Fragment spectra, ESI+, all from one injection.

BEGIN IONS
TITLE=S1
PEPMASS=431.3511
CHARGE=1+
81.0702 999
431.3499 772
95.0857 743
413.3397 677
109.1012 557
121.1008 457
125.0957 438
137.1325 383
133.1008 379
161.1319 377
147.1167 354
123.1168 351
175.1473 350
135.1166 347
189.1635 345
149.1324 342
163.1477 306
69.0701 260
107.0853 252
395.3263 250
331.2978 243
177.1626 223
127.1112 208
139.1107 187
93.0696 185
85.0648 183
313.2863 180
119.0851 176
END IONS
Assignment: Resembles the [M+H-H2O]+ spectrum of 24(S)-hydroxycholesterol (CC(C)C(O)CCC(C)C1CCC2C3CC=C4CC(O)CCC4(C)C3CCC12C, m/z 385.3465); the precursor differs by +CH2O2. Ion formula C28H47O3+. The formula is firmer than the structure. Eluted at 19.3 min.
Peak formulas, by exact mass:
- 69.0701 C5H9+
- 81.0702 C6H9+
- 93.0696 C7H9+
- 95.0857 C7H11+
- 107.0853 C8H11+
- 109.1012 C8H13+
- 119.0851 C9H11+
- 121.1008 C9H13+
- 123.1168 C9H15+
- 127.1112 C8H15O+
- 133.1008 C10H13+
- 135.1166 C10H15+
- 137.1325 C10H17+
- 147.1167 C11H15+
- 149.1324 C11H17+
- 161.1319 C12H17+
- 163.1477 C12H19+
- 175.1473 C13H19+
- 177.1626 C13H21+
- 189.1635 C14H21+
- 413.3397 C28H45O2+ loss of H2O
- 431.3499 precursor

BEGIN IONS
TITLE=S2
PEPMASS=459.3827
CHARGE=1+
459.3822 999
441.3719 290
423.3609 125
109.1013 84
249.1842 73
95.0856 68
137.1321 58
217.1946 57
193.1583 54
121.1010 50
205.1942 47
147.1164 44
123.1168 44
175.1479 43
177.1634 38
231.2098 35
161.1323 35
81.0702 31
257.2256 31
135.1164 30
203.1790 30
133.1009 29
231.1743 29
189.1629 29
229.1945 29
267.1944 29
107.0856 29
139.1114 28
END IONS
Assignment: The ion is C30H51O3+. Estimated probability 1.00. Eluted at 19.2 min.
Peak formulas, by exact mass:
- 81.0702 C6H9+
- 95.0856 C7H11+
- 107.0856 C8H11+
- 109.1013 C8H13+
- 121.1010 C9H13+
- 123.1168 C9H15+
- 133.1009 C10H13+
- 135.1164 C10H15+
- 137.1321 C10H17+
- 139.1114 C9H15O+
- 147.1164 C11H15+
- 161.1323 C12H17+
- 175.1479 C13H19+
- 177.1634 C13H21+
- 189.1629 C14H21+
- 193.1583 C13H21O+
- 203.1790 C15H23+
- 205.1942 C15H25+
- 217.1946 C16H25+
- 229.1945 C17H25+
- 231.1743 C16H23O+
- 231.2098 C17H27+
- 249.1842 C16H25O2+
- 257.2256 C19H29+
- 267.1944 C16H27O3+
- 423.3609 C30H47O+ loss of 2 H2O
- 441.3719 C30H49O2+ loss of H2O
- 459.3822 precursor

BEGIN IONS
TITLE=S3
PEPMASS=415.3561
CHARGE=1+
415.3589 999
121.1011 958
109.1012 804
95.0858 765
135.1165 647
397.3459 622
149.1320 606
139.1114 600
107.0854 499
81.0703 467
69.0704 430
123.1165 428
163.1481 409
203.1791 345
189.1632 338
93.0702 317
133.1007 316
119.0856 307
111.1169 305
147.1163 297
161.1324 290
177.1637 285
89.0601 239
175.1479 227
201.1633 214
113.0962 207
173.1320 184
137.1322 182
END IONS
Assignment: Level 3: related to the [M+H-H2O]+ ion of Panaxadiol, CC1(C)CCCC(C)(C2CCC3(C)C2C(O)CC2C4(C)CCC(O)C(C)(C)C4CCC23C)O1, with -C2H4 (-28.0313 Da). That gives C28H47O2+. The link is tentative. Eluted at 18.5 min.
Peak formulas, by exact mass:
- 69.0704 C5H9+
- 81.0703 C6H9+
- 93.0702 C7H9+
- 95.0858 C7H11+
- 107.0854 C8H11+
- 109.1012 C8H13+
- 111.1169 C8H15+
- 119.0856 C9H11+
- 121.1011 C9H13+
- 123.1165 C9H15+
- 133.1007 C10H13+
- 135.1165 C10H15+
- 137.1322 C10H17+
- 139.1114 C9H15O+
- 147.1163 C11H15+
- 149.1320 C11H17+
- 161.1324 C12H17+
- 163.1481 C12H19+
- 173.1320 C13H17+
- 175.1479 C13H19+
- 177.1637 C13H21+
- 189.1632 C14H21+
- 201.1633 C15H21+
- 203.1791 C15H23+
- 397.3459 C28H45O+ loss of H2O
- 415.3589 precursor

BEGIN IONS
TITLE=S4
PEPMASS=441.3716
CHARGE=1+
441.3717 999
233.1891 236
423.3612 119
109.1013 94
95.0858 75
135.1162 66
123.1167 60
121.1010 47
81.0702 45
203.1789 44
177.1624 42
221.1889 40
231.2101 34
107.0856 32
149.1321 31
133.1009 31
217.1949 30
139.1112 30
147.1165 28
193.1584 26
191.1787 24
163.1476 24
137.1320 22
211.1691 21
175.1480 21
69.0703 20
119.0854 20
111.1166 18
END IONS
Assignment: The ion is C30H49O2+. Class: Prenol lipids. Estimated probability 1.00. Eluted at 19.1 min.
Peak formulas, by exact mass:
- 69.0703 C5H9+
- 81.0702 C6H9+
- 95.0858 C7H11+
- 107.0856 C8H11+
- 109.1013 C8H13+
- 111.1166 C8H15+
- 119.0854 C9H11+
- 121.1010 C9H13+
- 123.1167 C9H15+
- 133.1009 C10H13+
- 135.1162 C10H15+
- 137.1320 C10H17+
- 139.1112 C9H15O+
- 147.1165 C11H15+
- 149.1321 C11H17+
- 163.1476 C12H19+
- 175.1480 C13H19+
- 191.1787 C14H23+
- 193.1584 C13H21O+
- 203.1789 C15H23+
- 211.1691 C13H23O2+
- 217.1949 C16H25+
- 221.1889 C15H25O+
- 231.2101 C17H27+
- 233.1891 C16H25O+
- 423.3612 C30H47O+ loss of H2O
- 441.3717 precursor

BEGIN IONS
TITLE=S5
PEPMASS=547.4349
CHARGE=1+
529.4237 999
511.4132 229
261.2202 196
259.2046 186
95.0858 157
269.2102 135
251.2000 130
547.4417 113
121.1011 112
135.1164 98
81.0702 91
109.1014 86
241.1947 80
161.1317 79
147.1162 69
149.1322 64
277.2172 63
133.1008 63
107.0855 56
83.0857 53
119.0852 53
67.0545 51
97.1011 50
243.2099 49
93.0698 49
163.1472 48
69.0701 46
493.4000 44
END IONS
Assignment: The ion is C34H59O5+. Estimated probability 0.98. Eluted at 18.3 min.
Peak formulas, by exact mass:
- 67.0545 C5H7+
- 69.0701 C5H9+
- 81.0702 C6H9+
- 83.0857 C6H11+
- 93.0698 C7H9+
- 95.0858 C7H11+
- 97.1011 C7H13+
- 107.0855 C8H11+
- 109.1014 C8H13+
- 119.0852 C9H11+
- 121.1011 C9H13+
- 133.1008 C10H13+
- 135.1164 C10H15+
- 147.1162 C11H15+
- 149.1322 C11H17+
- 161.1317 C12H17+
- 163.1472 C12H19+
- 241.1947 C18H25+
- 243.2099 C18H27+
- 251.2000 C16H27O2+
- 259.2046 C18H27O+
- 261.2202 C18H29O+
- 269.2102 C16H29O3+
- 511.4132 C34H55O3+ loss of 2 H2O
- 529.4237 C34H57O4+ loss of H2O

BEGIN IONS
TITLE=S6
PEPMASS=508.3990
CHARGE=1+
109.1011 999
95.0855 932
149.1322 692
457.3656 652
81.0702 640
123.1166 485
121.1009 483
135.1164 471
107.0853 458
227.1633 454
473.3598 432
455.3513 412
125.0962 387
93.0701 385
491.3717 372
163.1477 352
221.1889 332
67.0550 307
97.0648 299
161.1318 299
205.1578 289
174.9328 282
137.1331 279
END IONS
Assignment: The ion is C30H54NO5+. Estimated probability 0.99. Eluted at 18.9 min.
Peak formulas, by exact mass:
- 67.0550 C5H7+
- 81.0702 C6H9+
- 93.0701 C7H9+
- 95.0855 C7H11+
- 97.0648 C6H9O+
- 107.0853 C8H11+
- 109.1011 C8H13+
- 121.1009 C9H13+
- 123.1166 C9H15+
- 125.0962 C8H13O+
- 135.1164 C10H15+
- 137.1331 C10H17+
- 149.1322 C11H17+
- 161.1318 C12H17+
- 163.1477 C12H19+
- 205.1578 C14H21O+
- 221.1889 C15H25O+
- 227.1633 C13H23O3+
- 455.3513 C30H47O3+ loss of 2 H2O + NH3
- 491.3717 C30H51O5+ loss of NH3

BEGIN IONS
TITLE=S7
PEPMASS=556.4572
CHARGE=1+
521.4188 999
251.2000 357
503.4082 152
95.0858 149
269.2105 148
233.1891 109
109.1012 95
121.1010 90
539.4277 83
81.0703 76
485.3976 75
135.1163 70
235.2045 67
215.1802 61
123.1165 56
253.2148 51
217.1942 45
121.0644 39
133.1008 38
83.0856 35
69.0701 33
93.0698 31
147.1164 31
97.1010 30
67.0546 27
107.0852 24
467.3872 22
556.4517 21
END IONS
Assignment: C32H62NO6+; most likely C32H58O6 as [M+NH4]+. No structure assigned. Estimated probability 0.97. Eluted at 19.5 min.
Peak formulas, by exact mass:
- 81.0703 C6H9+
- 95.0858 C7H11+
- 109.1012 C8H13+
- 121.1010 C9H13+
- 123.1165 C9H15+
- 135.1163 C10H15+
- 217.1942 C16H25+
- 233.1891 C16H25O+
- 235.2045 C16H27O+
- 251.2000 C16H27O2+
- 269.2105 C16H29O3+
- 485.3976 C32H53O3+ loss of H9NO3
- 503.4082 C32H55O4+ loss of 2 H2O + NH3
- 521.4188 C32H57O5+ loss of H2O + NH3
- 556.4517 precursor

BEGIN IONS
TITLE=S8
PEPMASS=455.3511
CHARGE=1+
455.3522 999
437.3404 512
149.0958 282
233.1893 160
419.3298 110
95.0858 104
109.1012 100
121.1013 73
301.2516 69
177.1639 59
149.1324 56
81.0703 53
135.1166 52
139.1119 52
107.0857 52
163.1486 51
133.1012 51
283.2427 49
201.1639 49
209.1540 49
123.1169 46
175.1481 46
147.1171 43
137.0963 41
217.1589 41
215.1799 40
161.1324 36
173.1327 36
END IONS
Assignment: The ion is C30H47O3+. Estimated probability 1.00. Eluted at 18.8 min.
Peak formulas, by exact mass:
- 81.0703 C6H9+
- 95.0858 C7H11+
- 107.0857 C8H11+
- 109.1012 C8H13+
- 121.1013 C9H13+
- 123.1169 C9H15+
- 133.1012 C10H13+
- 135.1166 C10H15+
- 137.0963 C9H13O+
- 139.1119 C9H15O+
- 147.1171 C11H15+
- 149.0958 C10H13O+
- 149.1324 C11H17+
- 161.1324 C12H17+
- 163.1486 C12H19+
- 173.1327 C13H17+
- 175.1481 C13H19+
- 177.1639 C13H21+
- 201.1639 C15H21+
- 209.1540 C13H21O2+
- 215.1799 C16H23+
- 217.1589 C15H21O+
- 233.1893 C16H25O+
- 301.2516 C21H33O+
- 419.3298 C30H43O+ loss of 2 H2O
- 437.3404 C30H45O2+ loss of H2O
- 455.3522 precursor

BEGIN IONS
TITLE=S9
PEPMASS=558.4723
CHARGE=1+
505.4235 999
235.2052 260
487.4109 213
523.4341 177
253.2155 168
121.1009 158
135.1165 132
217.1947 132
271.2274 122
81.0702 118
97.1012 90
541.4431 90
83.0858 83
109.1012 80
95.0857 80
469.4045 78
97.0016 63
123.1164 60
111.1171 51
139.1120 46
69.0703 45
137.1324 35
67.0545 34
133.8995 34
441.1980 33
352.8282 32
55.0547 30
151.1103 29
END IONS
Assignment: C32H64NO6+; most likely C32H60O6 as [M+NH4]+. No structure assigned. Estimated probability 0.95. Eluted at 19.4 min.
Peak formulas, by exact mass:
- 69.0703 C5H9+
- 81.0702 C6H9+
- 83.0858 C6H11+
- 95.0857 C7H11+
- 97.1012 C7H13+
- 109.1012 C8H13+
- 111.1171 C8H15+
- 121.1009 C9H13+
- 123.1164 C9H15+
- 135.1165 C10H15+
- 139.1120 C9H15O+
- 217.1947 C16H25+
- 235.2052 C16H27O+
- 253.2155 C16H29O2+
- 271.2274 C16H31O3+
- 469.4045 C32H53O2+ loss of H11NO4
- 505.4235 C32H57O4+ loss of 2 H2O + NH3
- 523.4341 C32H59O5+ loss of H2O + NH3
Chance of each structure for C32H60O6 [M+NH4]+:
- Malyngolide dimer, CCCCCCCCCC1(CO)CCC(C)C(=O)OC(CO)(CCCCCCCCC)CCC(C)C(=O)O1 15%
- not listed 85%

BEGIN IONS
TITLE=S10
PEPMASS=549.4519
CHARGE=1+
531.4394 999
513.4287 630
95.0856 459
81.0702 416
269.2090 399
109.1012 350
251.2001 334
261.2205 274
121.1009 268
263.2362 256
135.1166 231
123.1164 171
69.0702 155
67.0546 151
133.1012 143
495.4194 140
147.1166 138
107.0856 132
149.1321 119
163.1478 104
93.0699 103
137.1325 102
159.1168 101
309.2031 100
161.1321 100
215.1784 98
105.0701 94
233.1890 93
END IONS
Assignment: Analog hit: Panaxadiol | CC1(C)CCCC(C)(C2CCC3(C)C2C(O)CC2C4(C)CCC(O)C(C)(C)C4CCC23C)O1 | [M+H]+ | delta +88.0524 | +C4H8O2. That gives C34H60O5 ([M+H]+). Treat the relationship as a lead only. Eluted at 18.8 min.
Peak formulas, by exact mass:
- 67.0546 C5H7+
- 69.0702 C5H9+
- 81.0702 C6H9+
- 93.0699 C7H9+
- 95.0856 C7H11+
- 105.0701 C8H9+
- 107.0856 C8H11+
- 109.1012 C8H13+
- 121.1009 C9H13+
- 123.1164 C9H15+
- 133.1012 C10H13+
- 135.1166 C10H15+
- 137.1325 C10H17+
- 147.1166 C11H15+
- 149.1321 C11H17+
- 159.1168 C12H15+
- 161.1321 C12H17+
- 163.1478 C12H19+
- 215.1784 C16H23+
- 251.2001 C16H27O2+
- 495.4194 C34H55O2+ loss of 3 H2O
- 513.4287 C34H57O3+ loss of 2 H2O
- 531.4394 C34H59O4+ loss of H2O

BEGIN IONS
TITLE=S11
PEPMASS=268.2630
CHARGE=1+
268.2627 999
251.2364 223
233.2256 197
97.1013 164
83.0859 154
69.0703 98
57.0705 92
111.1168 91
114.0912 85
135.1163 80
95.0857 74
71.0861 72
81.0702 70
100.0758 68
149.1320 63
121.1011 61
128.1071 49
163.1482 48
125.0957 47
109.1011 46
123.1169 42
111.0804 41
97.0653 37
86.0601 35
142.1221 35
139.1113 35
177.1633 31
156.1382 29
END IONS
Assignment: The ion is C17H34NO+. Estimated probability 1.00. Eluted at 18.3 min.
Peak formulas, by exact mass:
- 57.0705 C4H9+
- 69.0703 C5H9+
- 71.0861 C5H11+
- 81.0702 C6H9+
- 83.0859 C6H11+
- 86.0601 C4H8NO+
- 95.0857 C7H11+
- 97.0653 C6H9O+
- 97.1013 C7H13+
- 100.0758 C5H10NO+
- 109.1011 C8H13+
- 111.0804 C7H11O+
- 111.1168 C8H15+
- 114.0912 C6H12NO+
- 121.1011 C9H13+
- 123.1169 C9H15+
- 125.0957 C8H13O+
- 128.1071 C7H14NO+
- 135.1163 C10H15+
- 139.1113 C9H15O+
- 142.1221 C8H16NO+
- 156.1382 C9H18NO+
- 233.2256 C17H29+ loss of H2O + NH3
- 251.2364 C17H31O+ loss of NH3
- 268.2627 precursor

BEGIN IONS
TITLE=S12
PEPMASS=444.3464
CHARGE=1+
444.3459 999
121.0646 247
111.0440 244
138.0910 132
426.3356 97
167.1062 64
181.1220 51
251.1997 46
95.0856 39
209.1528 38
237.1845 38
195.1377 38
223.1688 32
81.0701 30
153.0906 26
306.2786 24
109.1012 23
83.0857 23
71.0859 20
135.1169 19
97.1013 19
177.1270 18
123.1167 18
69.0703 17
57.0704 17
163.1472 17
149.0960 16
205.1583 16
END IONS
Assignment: Tentative composition C28H46NO3+. Estimated probability 0.70. Eluted at 18.8 min.
Peak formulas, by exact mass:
- 57.0704 C4H9+
- 69.0703 C5H9+
- 71.0859 C5H11+
- 81.0701 C6H9+
- 83.0857 C6H11+
- 95.0856 C7H11+
- 97.1013 C7H13+
- 109.1012 C8H13+
- 111.0440 C6H7O2+
- 121.0646 C8H9O+
- 123.1167 C9H15+
- 135.1169 C10H15+
- 138.0910 C8H12NO+
- 149.0960 C10H13O+
- 153.0906 C9H13O2+
- 163.1472 C12H19+
- 167.1062 C10H15O2+
- 177.1270 C12H17O+
- 181.1220 C11H17O2+
- 195.1377 C12H19O2+
- 205.1583 C14H21O+
- 209.1528 C13H21O2+
- 223.1688 C14H23O2+
- 237.1845 C15H25O2+
- 251.1997 C16H27O2+
- 306.2786 C20H36NO+
- 426.3356 C28H44NO2+ loss of H2O
- 444.3459 precursor

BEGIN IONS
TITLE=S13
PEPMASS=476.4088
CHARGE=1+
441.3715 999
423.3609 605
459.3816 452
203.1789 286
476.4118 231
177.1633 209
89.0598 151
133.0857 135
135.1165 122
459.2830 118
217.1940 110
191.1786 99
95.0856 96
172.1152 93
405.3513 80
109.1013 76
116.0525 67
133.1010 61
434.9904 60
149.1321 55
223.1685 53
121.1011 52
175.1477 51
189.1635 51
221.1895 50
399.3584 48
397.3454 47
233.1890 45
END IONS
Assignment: C30H54NO3+; most likely C30H50O3 as [M+NH4]+. No structure assigned. Estimated probability 0.95. Eluted at 18.9 min.
Peak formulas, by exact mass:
- 95.0856 C7H11+
- 109.1013 C8H13+
- 121.1011 C9H13+
- 133.1010 C10H13+
- 135.1165 C10H15+
- 149.1321 C11H17+
- 175.1477 C13H19+
- 177.1633 C13H21+
- 189.1635 C14H21+
- 191.1786 C14H23+
- 203.1789 C15H23+
- 217.1940 C16H25+
- 221.1895 C15H25O+
- 223.1685 C14H23O2+
- 233.1890 C16H25O+
- 397.3454 C28H45O+ loss of C2H9NO2
- 405.3513 C30H45+ loss of H9NO3
- 423.3609 C30H47O+ loss of 2 H2O + NH3
- 441.3715 C30H49O2+ loss of H2O + NH3
- 459.3816 C30H51O3+ loss of NH3
- 476.4118 precursor

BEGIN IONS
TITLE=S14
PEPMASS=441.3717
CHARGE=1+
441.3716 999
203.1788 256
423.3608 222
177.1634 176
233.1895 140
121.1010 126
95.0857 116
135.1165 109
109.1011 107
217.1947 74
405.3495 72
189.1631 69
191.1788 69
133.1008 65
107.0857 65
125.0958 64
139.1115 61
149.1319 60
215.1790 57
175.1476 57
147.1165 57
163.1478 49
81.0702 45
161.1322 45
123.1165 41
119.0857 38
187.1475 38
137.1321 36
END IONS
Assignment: The ion is C30H49O2+. Estimated probability 1.00. Eluted at 18.6 min.
Peak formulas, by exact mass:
- 81.0702 C6H9+
- 95.0857 C7H11+
- 107.0857 C8H11+
- 109.1011 C8H13+
- 119.0857 C9H11+
- 121.1010 C9H13+
- 123.1165 C9H15+
- 125.0958 C8H13O+
- 133.1008 C10H13+
- 135.1165 C10H15+
- 137.1321 C10H17+
- 139.1115 C9H15O+
- 147.1165 C11H15+
- 149.1319 C11H17+
- 161.1322 C12H17+
- 163.1478 C12H19+
- 175.1476 C13H19+
- 177.1634 C13H21+
- 187.1475 C14H19+
- 189.1631 C14H21+
- 191.1788 C14H23+
- 203.1788 C15H23+
- 215.1790 C16H23+
- 217.1947 C16H25+
- 233.1895 C16H25O+
- 423.3608 C30H47O+ loss of H2O
- 441.3716 precursor

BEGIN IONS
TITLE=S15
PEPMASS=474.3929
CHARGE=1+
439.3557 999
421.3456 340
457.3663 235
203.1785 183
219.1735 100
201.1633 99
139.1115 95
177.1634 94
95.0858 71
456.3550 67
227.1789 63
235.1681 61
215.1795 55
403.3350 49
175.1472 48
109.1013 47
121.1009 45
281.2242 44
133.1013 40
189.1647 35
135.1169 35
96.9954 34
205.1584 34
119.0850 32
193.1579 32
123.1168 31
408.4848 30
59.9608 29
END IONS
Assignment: The ion is C30H52NO3+. Estimated probability 1.00. Eluted at 18.6 min.
Peak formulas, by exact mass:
- 95.0858 C7H11+
- 109.1013 C8H13+
- 121.1009 C9H13+
- 133.1013 C10H13+
- 139.1115 C9H15O+
- 175.1472 C13H19+
- 177.1634 C13H21+
- 201.1633 C15H21+
- 203.1785 C15H23+
- 215.1795 C16H23+
- 219.1735 C15H23O+
- 227.1789 C17H23+
- 235.1681 C15H23O2+
- 403.3350 C30H43+ loss of H9NO3
- 421.3456 C30H45O+ loss of 2 H2O + NH3
- 439.3557 C30H47O2+ loss of H2O + NH3
- 457.3663 C30H49O3+ loss of NH3

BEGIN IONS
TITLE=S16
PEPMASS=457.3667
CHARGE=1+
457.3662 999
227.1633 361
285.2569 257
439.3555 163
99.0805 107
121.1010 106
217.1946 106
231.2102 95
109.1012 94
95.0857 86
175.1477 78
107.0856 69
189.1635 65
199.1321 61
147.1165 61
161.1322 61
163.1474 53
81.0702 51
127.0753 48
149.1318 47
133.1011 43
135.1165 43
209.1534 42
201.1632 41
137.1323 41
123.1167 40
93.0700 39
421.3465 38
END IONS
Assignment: The ion is C30H49O3+. Estimated probability 1.00. Eluted at 18.5 min.
Peak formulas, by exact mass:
- 81.0702 C6H9+
- 93.0700 C7H9+
- 95.0857 C7H11+
- 99.0805 C6H11O+
- 107.0856 C8H11+
- 109.1012 C8H13+
- 121.1010 C9H13+
- 123.1167 C9H15+
- 127.0753 C7H11O2+
- 133.1011 C10H13+
- 135.1165 C10H15+
- 137.1323 C10H17+
- 147.1165 C11H15+
- 149.1318 C11H17+
- 161.1322 C12H17+
- 163.1474 C12H19+
- 175.1477 C13H19+
- 189.1635 C14H21+
- 199.1321 C11H19O3+
- 201.1632 C15H21+
- 209.1534 C13H21O2+
- 217.1946 C16H25+
- 227.1633 C13H23O3+
- 231.2102 C17H27+
- 285.2569 C21H33+
- 421.3465 C30H45O+ loss of 2 H2O
- 439.3555 C30H47O2+ loss of H2O
- 457.3662 precursor

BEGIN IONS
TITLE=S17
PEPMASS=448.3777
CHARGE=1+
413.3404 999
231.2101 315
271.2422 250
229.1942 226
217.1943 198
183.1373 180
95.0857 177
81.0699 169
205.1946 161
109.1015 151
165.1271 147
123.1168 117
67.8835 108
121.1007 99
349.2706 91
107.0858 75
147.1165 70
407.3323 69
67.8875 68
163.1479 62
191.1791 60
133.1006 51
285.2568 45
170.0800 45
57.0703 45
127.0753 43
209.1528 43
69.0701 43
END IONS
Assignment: C28H50NO3+; most likely C28H46O3 as [M+NH4]+. No structure assigned. Estimated probability 0.82. Eluted at 19.3 min.
Peak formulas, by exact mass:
- 57.0703 C4H9+
- 69.0701 C5H9+
- 81.0699 C6H9+
- 95.0857 C7H11+
- 107.0858 C8H11+
- 109.1015 C8H13+
- 121.1007 C9H13+
- 123.1168 C9H15+
- 127.0753 C7H11O2+
- 133.1006 C10H13+
- 147.1165 C11H15+
- 163.1479 C12H19+
- 165.1271 C11H17O+
- 170.0800 C8H12NO3+
- 183.1373 C11H19O2+
- 191.1791 C14H23+
- 205.1946 C15H25+
- 209.1528 C13H21O2+
- 217.1943 C16H25+
- 229.1942 C17H25+
- 231.2101 C17H27+
- 271.2422 C20H31+
- 285.2568 C21H33+
- 413.3404 C28H45O2+ loss of H2O + NH3

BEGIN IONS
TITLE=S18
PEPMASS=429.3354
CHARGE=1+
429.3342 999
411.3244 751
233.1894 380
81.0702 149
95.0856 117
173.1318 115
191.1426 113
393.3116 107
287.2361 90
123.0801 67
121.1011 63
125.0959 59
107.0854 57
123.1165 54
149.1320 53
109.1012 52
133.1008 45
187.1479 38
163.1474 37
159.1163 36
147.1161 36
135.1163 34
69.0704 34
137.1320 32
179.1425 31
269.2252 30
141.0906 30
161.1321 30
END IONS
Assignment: The ion is C28H45O3+. Estimated probability 0.99. Eluted at 18.6 min.
Peak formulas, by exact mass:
- 69.0704 C5H9+
- 81.0702 C6H9+
- 95.0856 C7H11+
- 107.0854 C8H11+
- 109.1012 C8H13+
- 121.1011 C9H13+
- 123.0801 C8H11O+
- 123.1165 C9H15+
- 125.0959 C8H13O+
- 133.1008 C10H13+
- 135.1163 C10H15+
- 137.1320 C10H17+
- 147.1161 C11H15+
- 149.1320 C11H17+
- 159.1163 C12H15+
- 163.1474 C12H19+
- 173.1318 C13H17+
- 179.1425 C12H19O+
- 187.1479 C14H19+
- 191.1426 C13H19O+
- 233.1894 C16H25O+
- 269.2252 C20H29+
- 287.2361 C20H31O+
- 411.3244 C28H43O2+ loss of H2O
- 429.3342 precursor

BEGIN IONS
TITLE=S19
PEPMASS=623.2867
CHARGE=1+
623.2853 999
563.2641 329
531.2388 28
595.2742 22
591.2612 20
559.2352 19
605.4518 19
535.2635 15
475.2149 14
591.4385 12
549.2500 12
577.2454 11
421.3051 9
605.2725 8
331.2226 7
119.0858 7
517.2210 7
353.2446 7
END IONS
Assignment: Unknown. Eluted at 19.5 min.

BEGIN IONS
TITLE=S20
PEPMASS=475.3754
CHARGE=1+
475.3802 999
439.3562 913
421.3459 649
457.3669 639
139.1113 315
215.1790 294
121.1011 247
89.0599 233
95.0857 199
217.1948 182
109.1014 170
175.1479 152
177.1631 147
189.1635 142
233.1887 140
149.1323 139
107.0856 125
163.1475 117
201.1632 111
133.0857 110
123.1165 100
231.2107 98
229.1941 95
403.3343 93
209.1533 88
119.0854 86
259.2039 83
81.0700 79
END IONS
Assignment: The ion is C30H51O4+. Estimated probability 1.00. Eluted at 19.4 min.
Peak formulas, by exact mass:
- 81.0700 C6H9+
- 95.0857 C7H11+
- 107.0856 C8H11+
- 109.1014 C8H13+
- 119.0854 C9H11+
- 121.1011 C9H13+
- 123.1165 C9H15+
- 139.1113 C9H15O+
- 149.1323 C11H17+
- 163.1475 C12H19+
- 175.1479 C13H19+
- 177.1631 C13H21+
- 189.1635 C14H21+
- 201.1632 C15H21+
- 209.1533 C13H21O2+
- 215.1790 C16H23+
- 217.1948 C16H25+
- 229.1941 C17H25+
- 231.2107 C17H27+
- 233.1887 C16H25O+
- 403.3343 C30H43+ loss of H8O4
- 421.3459 C30H45O+ loss of 3 H2O
- 439.3562 C30H47O2+ loss of 2 H2O
- 457.3669 C30H49O3+ loss of H2O
- 475.3802 precursor

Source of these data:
Species: Solanum cladotrichum
MS platform: Q Exactive Plus
Preparation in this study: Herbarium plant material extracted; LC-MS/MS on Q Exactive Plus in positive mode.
Run details: method: positive mode, Q Exactive Plus; material: herbarium plant specimen
Dataset: RFA Herbarium Solanum samples 2018
Accession: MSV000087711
